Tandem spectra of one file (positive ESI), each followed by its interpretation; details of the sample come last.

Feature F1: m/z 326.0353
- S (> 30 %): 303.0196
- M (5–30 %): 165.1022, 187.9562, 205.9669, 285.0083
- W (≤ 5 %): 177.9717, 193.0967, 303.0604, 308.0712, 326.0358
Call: Unknown. RT = 41 s

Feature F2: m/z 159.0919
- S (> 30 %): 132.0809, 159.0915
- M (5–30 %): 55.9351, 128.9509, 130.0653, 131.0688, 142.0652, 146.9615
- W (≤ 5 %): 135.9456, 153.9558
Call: The ion is C10H11N2+. RT = 55 s.
Annotated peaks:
  130.0653: C9H8N+
  132.0809: C9H10N+
  142.0652: C10H8N+
  159.0915: precursor

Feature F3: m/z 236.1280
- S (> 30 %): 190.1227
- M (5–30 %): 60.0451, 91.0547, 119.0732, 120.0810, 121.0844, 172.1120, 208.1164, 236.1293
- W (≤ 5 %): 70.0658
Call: C13H18NO3+; most likely C13H17NO3 as [M+H]+. No structure assigned. Class: Carboxylic acids and derivatives. RT = 55 s.
Candidates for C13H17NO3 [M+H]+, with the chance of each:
  CC(=O)C(C)NC(Cc1ccccc1)C(=O)O (in silico) 0.19
  not listed 0.81
Annotated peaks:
  60.0451: C2H6NO+
  70.0658: C4H8N+
  91.0547: C7H7+
  119.0732: C8H9N+•
  120.0810: C8H10N+
  172.1120: C12H14N+
  190.1227: C12H16NO+
  236.1293: precursor

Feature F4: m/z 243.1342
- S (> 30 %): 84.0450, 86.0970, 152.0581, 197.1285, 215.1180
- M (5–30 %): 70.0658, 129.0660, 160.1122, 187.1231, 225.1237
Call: C11H19N2O4+; most likely C11H18N2O4 as [M+H]+. No structure assigned. RT = 72 s.
Candidates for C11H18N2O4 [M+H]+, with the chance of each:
  3-(5-butan-2-yl-3,6-dioxopiperazin-2-yl)propanoic acid, CCC(C)C1NC(=O)C(CCC(=O)O)NC1=O 0.07
  CC(C)CC1NC(=O)C(CCC(=O)O)NC1=O 0.05
  not listed 0.88
Annotated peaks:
  70.0658: C4H8N+
  84.0450: C4H6NO+
  86.0970: C5H12N+
  129.0660: C5H9N2O2+
  152.0581: C7H8N2O2+•
  197.1285: C10H17N2O2+
  225.1237: C11H17N2O3+

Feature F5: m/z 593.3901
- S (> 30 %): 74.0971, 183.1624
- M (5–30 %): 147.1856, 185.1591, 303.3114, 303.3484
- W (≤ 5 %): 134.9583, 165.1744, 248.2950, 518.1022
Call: Not annotated. RT = 73 s

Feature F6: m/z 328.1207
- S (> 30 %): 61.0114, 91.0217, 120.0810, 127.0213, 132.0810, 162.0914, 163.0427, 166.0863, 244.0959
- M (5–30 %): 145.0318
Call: C15H22NO5S+; most likely C15H21NO5S as [M+H]+. No structure assigned. Class: Carboxylic acids and derivatives. RT = 76 s.
Annotated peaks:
  61.0114: C2H5S+
  91.0217: C3H7OS+
  120.0810: C8H10N+
  127.0213: C6H7OS+
  132.0810: C9H10N+
  145.0318: C6H9O2S+
  162.0914: C10H12NO+
  163.0427: C6H11O3S+
  166.0863: C9H12NO2+

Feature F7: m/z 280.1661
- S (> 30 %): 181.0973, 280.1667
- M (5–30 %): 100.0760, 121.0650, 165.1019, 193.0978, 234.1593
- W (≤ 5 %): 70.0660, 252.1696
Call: C14H22N3O3+; most likely C14H21N3O3 as [M+H]+. No structure assigned. RT = 79 s.
Annotated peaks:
  70.0660: C4H8N+
  100.0760: C5H10NO+
  121.0650: C8H9O+
  165.1019: C9H13N2O+
  181.0973: C9H13N2O2+
  193.0978: C10H13N2O2+
  280.1667: precursor

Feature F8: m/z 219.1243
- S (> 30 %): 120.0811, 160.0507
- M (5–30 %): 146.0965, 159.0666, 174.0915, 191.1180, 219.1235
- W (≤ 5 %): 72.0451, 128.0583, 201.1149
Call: The ion is C11H15N4O+. RT = 83 s.
Annotated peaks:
  72.0451: C3H6NO+
  120.0811: C8H10N+
  146.0965: C10H12N+
  159.0666: C8H7N4+
  160.0507: C8H6N3O+
  219.1235: precursor

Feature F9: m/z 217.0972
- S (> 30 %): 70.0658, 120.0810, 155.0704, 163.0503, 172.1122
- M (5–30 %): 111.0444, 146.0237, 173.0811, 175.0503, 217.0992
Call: The ion is C12H13N2O2+. Another ion of the same compound would help confirm this. RT = 117 s.
Annotated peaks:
  70.0658: C4H8N+
  111.0444: C6H7O2+
  120.0810: C8H10N+
  163.0503: C8H7N2O2+
  175.0503: C9H7N2O2+
  217.0992: precursor

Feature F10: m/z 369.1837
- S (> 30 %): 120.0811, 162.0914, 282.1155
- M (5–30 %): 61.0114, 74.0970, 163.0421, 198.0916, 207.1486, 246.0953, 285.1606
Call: C18H29N2O4S+; most likely C18H28N2O4S as [M+H]+. No structure assigned. Class: Carboxylic acids and derivatives. RT = 125 s.
Annotated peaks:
  61.0114: C2H5S+
  74.0970: C4H12N+
  120.0811: C8H10N+
  162.0914: C10H12NO+
  163.0421: C6H11O3S+
  198.0916: C13H12NO+
  282.1155: C14H20NO3S+
  285.1606: C17H21N2O2+

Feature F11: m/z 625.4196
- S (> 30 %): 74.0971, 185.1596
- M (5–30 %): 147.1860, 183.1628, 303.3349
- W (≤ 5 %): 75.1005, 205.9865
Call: No annotation. RT = 131 s

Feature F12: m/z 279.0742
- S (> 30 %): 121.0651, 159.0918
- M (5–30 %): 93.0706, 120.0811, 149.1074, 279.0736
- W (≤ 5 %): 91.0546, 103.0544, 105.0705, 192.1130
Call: The ion is C14H12N2NaO3+. Another ion of the same compound would help confirm this. RT = 141 s.
Annotated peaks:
  93.0706: C7H9+
  120.0811: C8H10N+
  121.0651: C8H9O+
  159.0918: C10H11N2+
  279.0736: precursor

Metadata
Organism or sample type: Bacillus subtilis
Study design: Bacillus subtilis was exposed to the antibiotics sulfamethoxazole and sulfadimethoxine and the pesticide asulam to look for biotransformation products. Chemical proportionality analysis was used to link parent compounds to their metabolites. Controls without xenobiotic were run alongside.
Run details: treatment: sulfadimethoxine
Study: ChemProp2-Xenobiotic Metabolism
